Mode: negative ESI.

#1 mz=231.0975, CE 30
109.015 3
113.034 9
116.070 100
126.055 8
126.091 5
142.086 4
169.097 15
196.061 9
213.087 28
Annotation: The ion is C9H15N2O5-. Likely class: Carboxylic acids and derivatives. Estimated probability 1.00. Retention time: 514 s.
Peaks:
- 213.087 C9H13N2O4-
- 196.061 C9H10NO4-
- 169.097 C8H13N2O2-
- 126.091 C7H12NO-
- 126.055 C6H8NO2-
- 116.070 C5H10NO2-
- 113.034 C4H5N2O2-

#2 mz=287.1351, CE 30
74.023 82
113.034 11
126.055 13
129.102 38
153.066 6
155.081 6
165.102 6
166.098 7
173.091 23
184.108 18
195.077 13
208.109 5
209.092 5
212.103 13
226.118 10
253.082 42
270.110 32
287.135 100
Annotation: The ion is C11H19N4O5-. May be an in-source fragment. Estimated probability 1.00. Retention time: 514 s.
Peaks:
- 287.135 C11H19N4O5- precursor
- 226.118 C10H16N3O3-
- 209.092 C10H13N2O3-
- 195.077 C9H11N2O3-
- 184.108 C8H14N3O2-
- 173.091 C7H13N2O3-
- 165.102 C9H13N2O-
- 155.081 C7H11N2O2-
- 153.066 C7H9N2O2-
- 129.102 C6H13N2O-
- 126.055 C6H8NO2-
- 113.034 C4H5N2O2-
- 74.023 C2H4NO2-

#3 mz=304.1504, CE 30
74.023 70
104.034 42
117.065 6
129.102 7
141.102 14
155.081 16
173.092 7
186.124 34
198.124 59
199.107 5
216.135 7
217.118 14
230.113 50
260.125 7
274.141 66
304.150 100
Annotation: The ion is C12H22N3O6-. Likely class: Polypeptides. Estimated probability 1.00. Retention time: 516 s.
Peaks:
- 304.150 C12H22N3O6- precursor
- 217.118 C9H17N2O4-
- 199.107 C9H15N2O3-
- 198.124 C9H16N3O2-
- 173.092 C7H13N2O3-
- 155.081 C7H11N2O2-
- 141.102 C7H13N2O-
- 129.102 C6H13N2O-
- 117.065 C4H9N2O2-
- 104.034 C3H6NO3-
- 74.023 C2H4NO2-

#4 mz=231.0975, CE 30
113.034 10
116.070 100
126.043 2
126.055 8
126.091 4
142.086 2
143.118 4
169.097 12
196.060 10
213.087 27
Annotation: The ion is C9H15N2O5-. Likely class: Carboxylic acids and derivatives. Estimated probability 1.00. Retention time: 517 s.
Peaks:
- 213.087 C9H13N2O4-
- 196.060 C9H10NO4-
- 169.097 C8H13N2O2-
- 126.091 C7H12NO-
- 126.055 C6H8NO2-
- 116.070 C5H10NO2-
- 113.034 C4H5N2O2-

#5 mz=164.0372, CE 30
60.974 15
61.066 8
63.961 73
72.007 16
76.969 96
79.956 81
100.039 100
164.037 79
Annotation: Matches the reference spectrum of Methionine sulfoxide. Formula C5H11NO3S, ion [M-H]-, structure C(CS(C)=O)C(N)C(=O)O. Regioisomers cannot be ruled out by MS2. (Organic acids and derivatives > Carboxylic acids and derivatives). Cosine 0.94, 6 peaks. Retention time: 519 s.
Peaks:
- 164.037 C5H10NO3S- precursor
- 100.039 C4H6NO2- from *CCC(N)C(=O)O
- 76.969 CHO2S-
- 72.007 C2H2NO2-
- 60.974 CHOS-

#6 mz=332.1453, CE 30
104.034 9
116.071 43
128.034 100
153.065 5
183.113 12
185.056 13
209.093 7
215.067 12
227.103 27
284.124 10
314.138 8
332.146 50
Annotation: Likely formula C13H23N3O7 ([M-H]-, ion C13H22N3O7-). Estimated probability 0.95. Retention time: 519 s.
Peaks:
- 332.146 C13H22N3O7- precursor
- 284.124 C12H18N3O5-
- 227.103 C10H15N2O4-
- 215.067 C11H9N3O2-•
- 185.056 C7H9N2O4-
- 183.113 C9H15N2O2-
- 153.065 C7H9N2O2-
- 128.034 C5H6NO3-
- 116.071 C5H10NO2-
- 104.034 C3H6NO3-
Candidates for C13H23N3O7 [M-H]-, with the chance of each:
- Ser-Glu-Val, CC(C)C(NC(=O)C(CCC(=O)O)NC(=O)C(N)CO)C(=O)O (0.37)
- Val-Glu-Ser, CC(C)C(N)C(=O)NC(CCC(=O)O)C(=O)NC(CO)C(=O)O (0.04)
- none of these (0.59)

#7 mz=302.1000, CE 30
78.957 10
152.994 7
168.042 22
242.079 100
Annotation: The ion is C9H21NO8P-. Likely class: Organic phosphoric acids and derivatives. Estimated probability 1.00. Retention time: 520 s.
Peaks:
- 242.079 C7H17NO6P-
- 168.042 C4H11NO4P-
- 152.994 C3H6O5P-
- 78.957 O3P-
Candidates, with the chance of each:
- Glycero-3-phosphocholine, C[N+](C)(C)CCOP(=O)([O-])OCC(O)CO as [M+HCOO]- (0.28)
- CN(C)CCOP(=O)(O)OCC(O)CO as [M+CH3COO]- (0.09)
- beta-glycerylphosphocholine, C[N+](C)(C)CCOP(=O)([O-])OC(CO)CO as [M+HCOO]- (0.05)
- none of these (0.58)

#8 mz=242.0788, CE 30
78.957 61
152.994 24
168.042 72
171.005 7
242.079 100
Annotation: The ion is C7H17NO6P-. Estimated probability 1.00. Retention time: 520 s.
Peaks:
- 242.079 C7H17NO6P- precursor
- 171.005 C3H8O6P-
- 168.042 C4H11NO4P-
- 152.994 C3H6O5P-
- 78.957 O3P-

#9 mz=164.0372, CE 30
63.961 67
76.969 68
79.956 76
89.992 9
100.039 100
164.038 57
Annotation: [M-H]- of C5H11NO3S: Methionine sulfoxide, C[S+]([O-])CCC(N)C(=O)O. Likely class: Carboxylic acids and derivatives. Estimated probability 0.96. Retention time: 525 s.
Peaks:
- 164.038 C5H10NO3S- precursor
- 100.039 C4H6NO2- from *CCC(N)C(=O)O
- 76.969 CHO2S-
Candidates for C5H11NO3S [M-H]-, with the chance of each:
- Methionine sulfoxide, C[S+]([O-])CCC(N)C(=O)O (0.96)
- none of these (0.04)

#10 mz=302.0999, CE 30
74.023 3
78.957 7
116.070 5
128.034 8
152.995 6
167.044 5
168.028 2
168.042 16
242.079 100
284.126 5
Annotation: [M+HCOO]-, C8H20NO6P, C[N+](C)(C)CCOP(=O)([O-])OCC(O)CO, Glycero-3-phosphocholine [level 2] No standard was run, so an isomer is possible. Class: Glycerophospholipids. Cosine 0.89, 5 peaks. Retention time: 527 s.
Peaks:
- 242.079 C7H17NO6P- from *[N+](C)(C)CCOP(=O)([O-])OCC(O)CO
- 168.042 C4H11NO4P-
- 152.995 C3H6O5P- glycerophosphate minus water
- 78.957 O3P- metaphosphate

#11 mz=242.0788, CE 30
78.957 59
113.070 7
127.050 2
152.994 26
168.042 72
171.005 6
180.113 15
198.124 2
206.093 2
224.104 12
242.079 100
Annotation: The ion is C7H17NO6P-. Estimated probability 1.00. Retention time: 527 s.
Peaks:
- 242.079 C7H17NO6P- precursor
- 171.005 C3H8O6P-
- 168.042 C4H11NO4P-
- 152.994 C3H6O5P-
- 78.957 O3P-

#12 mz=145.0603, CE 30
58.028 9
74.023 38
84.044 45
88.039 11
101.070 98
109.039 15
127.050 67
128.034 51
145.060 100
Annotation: [M-H]-, C5H10N2O3, N=C(O)CCC(N)C(=O)O, Glutamine [level 2]. Compound class: Organic acids and derivatives / Carboxylic acids and derivatives. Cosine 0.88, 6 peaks. Retention time: 527 s.
Peaks:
- 145.060 C5H9N2O3- precursor
- 128.034 C5H6NO3-
- 127.050 C5H7N2O2-
- 109.039 C5H5N2O-
- 101.070 C4H9N2O-
- 84.044 C4H6NO-
- 74.023 C2H4NO2- glycinate

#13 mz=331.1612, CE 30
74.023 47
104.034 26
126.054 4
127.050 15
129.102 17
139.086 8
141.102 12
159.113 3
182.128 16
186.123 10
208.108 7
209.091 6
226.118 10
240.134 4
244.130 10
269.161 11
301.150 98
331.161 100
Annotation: Likely formula C13H24N4O6 ([M-H]-, ion C13H23N4O6-). Likely class: Polypeptides. Estimated probability 0.96. Retention time: 529 s.
Peaks:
- 331.161 C13H23N4O6- precursor
- 301.150 C12H21N4O5-
- 226.118 C10H16N3O3-
- 209.091 C10H13N2O3-
- 208.108 C10H14N3O2-
- 186.123 C8H16N3O2-
- 182.128 C9H16N3O-
- 141.102 C7H13N2O-
- 139.086 C7H11N2O-
- 129.102 C6H13N2O-
- 127.050 C5H7N2O2-
- 104.034 C3H6NO3-
- 74.023 C2H4NO2-
Candidates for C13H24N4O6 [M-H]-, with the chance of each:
- Gln-Val-Ser, CC(C)C(NC(=O)C(N)CCC(N)=O)C(=O)NC(CO)C(=O)O (0.15)
- none of these (0.85)

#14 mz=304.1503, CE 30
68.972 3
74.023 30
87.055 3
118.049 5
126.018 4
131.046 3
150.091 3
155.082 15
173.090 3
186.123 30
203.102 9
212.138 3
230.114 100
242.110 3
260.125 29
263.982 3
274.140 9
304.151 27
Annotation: The ion is C12H22N3O6-. Estimated probability 1.00. Retention time: 531 s.
Peaks:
- 304.151 C12H22N3O6- precursor
- 203.102 C8H15N2O4-
- 186.123 C8H16N3O2-
- 155.082 C7H11N2O2-
- 118.049 C4H8NO3-
- 74.023 C2H4NO2-

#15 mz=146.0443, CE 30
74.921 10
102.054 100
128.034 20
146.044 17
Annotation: Likely formula C5H9NO4 ([M-H]-, ion C5H8NO4-). Estimated probability 0.92. Retention time: 532 s.
Peaks:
- 146.044 C5H8NO4- precursor
- 128.034 C5H6NO3-
- 102.054 C4H8NO2-
Candidates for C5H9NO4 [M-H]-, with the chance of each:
- glutamic acid, NC(CCC(=O)O)C(=O)O (0.48)
- threo-beta-Methylaspartic acid, CC(C(=O)O)C(N)C(=O)O (0.09)
- 3-Aminopentanedioic acid, NC(CC(=O)O)CC(=O)O (0.05)
- none of these (0.38)

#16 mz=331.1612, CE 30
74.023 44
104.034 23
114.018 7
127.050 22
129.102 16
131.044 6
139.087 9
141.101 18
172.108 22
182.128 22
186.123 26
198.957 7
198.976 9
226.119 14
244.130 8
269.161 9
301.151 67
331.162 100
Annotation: Likely formula C13H24N4O6 ([M-H]-, ion C13H23N4O6-). Likely class: Polypeptides. Estimated probability 0.94. Retention time: 532 s.
Peaks:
- 331.162 C13H23N4O6- precursor
- 301.151 C12H21N4O5-
- 269.161 C12H21N4O3-
- 186.123 C8H16N3O2-
- 182.128 C9H16N3O-
- 172.108 C7H14N3O2-
- 141.101 C7H13N2O-
- 139.087 C7H11N2O-
- 131.044 C4H7N2O3-
- 129.102 C6H13N2O-
- 127.050 C5H7N2O2-
- 114.018 C4H4NO3-
- 104.034 C3H6NO3-
- 74.023 C2H4NO2-
Candidates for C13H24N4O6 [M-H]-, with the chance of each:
- Gln-Val-Ser, CC(C)C(NC(=O)C(N)CCC(N)=O)C(=O)NC(CO)C(=O)O (0.15)
- none of these (0.85)

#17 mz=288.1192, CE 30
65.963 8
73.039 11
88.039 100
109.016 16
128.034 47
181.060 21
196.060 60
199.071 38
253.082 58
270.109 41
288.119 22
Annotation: Likely formula C11H19N3O6 ([M-H]-, ion C11H18N3O6-). Estimated probability 0.92. Retention time: 534 s.
Peaks:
- 288.119 C11H18N3O6- precursor
- 270.109 C11H16N3O5-
- 253.082 C11H13N2O5-
- 199.071 C8H11N2O4-
- 196.060 C9H10NO4-
- 181.060 C8H9N2O3-
- 128.034 C5H6NO3-
- 109.016 C5H3NO2-•
- 88.039 C3H6NO2-
- 73.039 C2H5N2O-
Candidates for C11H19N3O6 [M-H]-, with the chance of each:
- Glu-Ala-Ala, CC(NC(=O)C(C)NC(=O)C(N)CCC(=O)O)C(=O)O (0.14)
- Ala-Glu-Ala, CC(N)C(=O)NC(CCC(=O)O)C(=O)NC(C)C(=O)O (0.09)
- CC(NC(=O)C(C)NC(=O)CCC(N)C(=O)O)C(=O)O (in silico) (0.08)
- Ala-Ala-Glu, CC(N)C(=O)NC(C)C(=O)NC(CCC(=O)O)C(=O)O (0.07)
- none of these (0.62)

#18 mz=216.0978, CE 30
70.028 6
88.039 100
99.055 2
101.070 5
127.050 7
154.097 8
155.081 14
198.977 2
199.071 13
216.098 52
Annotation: The ion is C8H14N3O4-. Likely class: Carboxylic acids and derivatives. Estimated probability 1.00. Retention time: 535 s.
Peaks:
- 216.098 C8H14N3O4- precursor
- 199.071 C8H11N2O4-
- 155.081 C7H11N2O2-
- 154.097 C7H12N3O-
- 127.050 C5H7N2O2-
- 101.070 C4H9N2O-
- 88.039 C3H6NO2-
- 70.028 C3H4NO-

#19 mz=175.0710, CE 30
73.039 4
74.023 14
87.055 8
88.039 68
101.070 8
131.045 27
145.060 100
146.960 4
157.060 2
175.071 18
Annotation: The ion is C6H11N2O4-. Likely class: Carboxylic acids and derivatives. Estimated probability 1.00. Retention time: 535 s.
Peaks:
- 175.071 C6H11N2O4- precursor
- 145.060 C5H9N2O3-
- 131.045 C4H7N2O3-
- 101.070 C4H9N2O-
- 88.039 C3H6NO2-
- 87.055 C3H7N2O-
- 74.023 C2H4NO2-
- 73.039 C2H5N2O-

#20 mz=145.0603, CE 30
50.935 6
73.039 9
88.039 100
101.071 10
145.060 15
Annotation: The ion is C5H9N2O3-. Likely class: Carboxylic acids and derivatives. May be an in-source fragment. Estimated probability 1.00. Retention time: 536 s.
Peaks:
- 145.060 C5H9N2O3- precursor
- 101.071 C4H9N2O-
- 88.039 C3H6NO2-
- 73.039 C2H5N2O-

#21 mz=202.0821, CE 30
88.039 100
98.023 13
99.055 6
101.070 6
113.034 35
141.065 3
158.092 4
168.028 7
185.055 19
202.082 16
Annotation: Ion formula probably C7H12N3O4-. May be an in-source fragment. Estimated probability 0.88. Retention time: 538 s.
Peaks:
- 202.082 C7H12N3O4- precursor
- 185.055 C7H9N2O4-
- 113.034 C4H5N2O2-
- 101.070 C4H9N2O-
- 99.055 C4H7N2O-
- 98.023 C4H4NO2-
- 88.039 C3H6NO2-

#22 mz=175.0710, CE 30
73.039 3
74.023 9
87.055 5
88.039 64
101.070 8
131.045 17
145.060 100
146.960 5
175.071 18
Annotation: The ion is C6H11N2O4-. Likely class: Carboxylic acids and derivatives. Estimated probability 1.00. Retention time: 539 s.
Peaks:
- 175.071 C6H11N2O4- precursor
- 145.060 C5H9N2O3-
- 131.045 C4H7N2O3-
- 101.070 C4H9N2O-
- 88.039 C3H6NO2-
- 87.055 C3H7N2O-
- 74.023 C2H4NO2-

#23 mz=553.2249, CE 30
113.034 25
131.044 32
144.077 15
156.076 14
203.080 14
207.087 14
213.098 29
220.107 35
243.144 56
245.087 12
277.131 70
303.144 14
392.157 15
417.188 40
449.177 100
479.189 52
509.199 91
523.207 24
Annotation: The ion is C23H33N6O10-. Likely class: Polypeptides. Estimated probability 0.91. Retention time: 540 s.
Peaks:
- 523.207 C22H31N6O9-
- 509.199 C21H29N6O9-
- 479.189 C22H29N3O9-•
- 449.177 C19H25N6O7-
- 392.157 C22H22N3O4-
- 277.131 C18H17N2O-
- 245.087 C8H13N4O5-
- 243.144 C10H19N4O3-
- 220.107 C11H14N3O2-
- 213.098 C8H13N4O3-
- 207.087 C9H11N4O2-
- 203.080 C11H11N2O2-
- 156.076 C6H10N3O2-
- 144.077 C5H10N3O2-
- 131.044 C4H7N2O3-
- 113.034 C4H5N2O2-

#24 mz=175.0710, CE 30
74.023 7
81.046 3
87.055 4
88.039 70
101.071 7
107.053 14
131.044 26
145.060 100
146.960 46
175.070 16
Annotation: Likely formula C6H12N2O4 ([M-H]-, ion C6H11N2O4-). Likely class: Carboxylic acids and derivatives. Estimated probability 0.94. Retention time: 542 s.
Peaks:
- 175.070 C6H11N2O4- precursor
- 145.060 C5H9N2O3-
- 131.044 C4H7N2O3-
- 101.071 C4H9N2O-
- 88.039 C3H6NO2-
- 74.023 C2H4NO2-
Candidates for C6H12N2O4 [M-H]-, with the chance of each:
- H-Thr-Gly-OH, CC(O)C(N)C(=O)NCC(=O)O (0.43)
- H-ser-ala-oh, CC(NC(=O)C(N)CO)C(=O)O (0.07)
- Glycyl-dl-threonine, CC(O)C(NC(=O)CN)C(=O)O (0.06)
- none of these (0.44)

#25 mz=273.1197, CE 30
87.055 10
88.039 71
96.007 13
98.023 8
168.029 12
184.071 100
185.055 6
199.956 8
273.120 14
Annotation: The ion is C10H17N4O5-. Estimated probability 1.00. Retention time: 546 s.
Peaks:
- 273.120 C10H17N4O5- precursor
- 185.055 C7H9N2O4-
- 184.071 C7H10N3O3-
- 168.029 C7H6NO4-
- 98.023 C4H4NO2-
- 96.007 C4H2NO2-
- 88.039 C3H6NO2-
- 87.055 C3H7N2O-

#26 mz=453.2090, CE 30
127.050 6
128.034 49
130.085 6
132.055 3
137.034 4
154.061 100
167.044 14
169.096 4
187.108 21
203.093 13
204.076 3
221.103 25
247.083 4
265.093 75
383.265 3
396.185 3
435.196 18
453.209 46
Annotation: The ion is C19H29N6O7-. Likely class: Polypeptides. Estimated probability 0.99. Retention time: 546 s.
Peaks:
- 453.209 C19H29N6O7- precursor
- 435.196 C19H27N6O6-
- 221.103 C10H13N4O2-
- 203.093 C10H11N4O-
- 187.108 C8H15N2O3-
- 169.096 C8H13N2O2-
- 167.044 C7H7N2O3-
- 154.061 C6H8N3O2-
- 130.085 C6H12NO2-
- 128.034 C5H6NO3-
- 127.050 C5H7N2O2-

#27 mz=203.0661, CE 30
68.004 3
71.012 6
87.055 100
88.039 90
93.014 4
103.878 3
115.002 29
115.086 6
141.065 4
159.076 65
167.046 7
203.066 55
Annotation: The ion is C7H11N2O5-. Likely class: Carboxylic acids and derivatives. Estimated probability 1.00. Retention time: 547 s.
Peaks:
- 203.066 C7H11N2O5- precursor
- 167.046 C7H7N2O3-
- 159.076 C6H11N2O3-
- 141.065 C6H9N2O2-
- 115.086 C5H11N2O-
- 115.002 C4H3O4-
- 88.039 C3H6NO2-
- 87.055 C3H7N2O-
- 71.012 C3H3O2-

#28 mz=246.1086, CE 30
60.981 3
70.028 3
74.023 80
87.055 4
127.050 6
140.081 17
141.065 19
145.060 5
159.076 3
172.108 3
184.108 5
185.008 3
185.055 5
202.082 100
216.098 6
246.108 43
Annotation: Likely formula C9H17N3O5 ([M-H]-, ion C9H16N3O5-). Likely class: Carboxylic acids and derivatives. Estimated probability 1.00. Retention time: 549 s.
Peaks:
- 246.108 C9H16N3O5- precursor
- 216.098 C8H14N3O4-
- 202.082 C7H12N3O4-
- 185.055 C7H9N2O4-
- 184.108 C8H14N3O2-
- 145.060 C5H9N2O3-
- 141.065 C6H9N2O2-
- 140.081 C6H10N3O-
- 127.050 C5H7N2O2-
- 87.055 C3H7N2O-
- 74.023 C2H4NO2-

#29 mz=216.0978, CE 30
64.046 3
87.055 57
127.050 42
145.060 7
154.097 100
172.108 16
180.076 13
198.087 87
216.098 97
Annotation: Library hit: Alanyl-l-glutamine; C8H15N3O4; [M-H]-; CC(N)C(=O)NC(CCC(N)=O)C(=O)O. Stereochemistry is not determined. Class: Organic acids and derivatives / Carboxylic acids and derivatives. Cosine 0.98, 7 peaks. Retention time: 550 s.
Peaks:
- 216.098 C8H14N3O4- precursor
- 198.087 C8H12N3O3-
- 180.076 C8H10N3O2-
- 172.108 C7H14N3O2-
- 154.097 C7H12N3O-
- 145.060 C5H9N2O3-
- 127.050 C5H7N2O2-
- 87.055 C3H7N2O-

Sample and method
Organism or sample type: Homo sapiens
Instrument: Thermo Q Exactive Plus Orbitrap
Preparation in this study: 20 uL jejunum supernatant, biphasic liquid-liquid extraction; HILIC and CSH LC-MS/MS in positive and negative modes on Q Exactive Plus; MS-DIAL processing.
This injection: method: HILIC, negative mode; material: jejunum lumen supernatant; time: time point 3; factor: Time point 3
Dataset: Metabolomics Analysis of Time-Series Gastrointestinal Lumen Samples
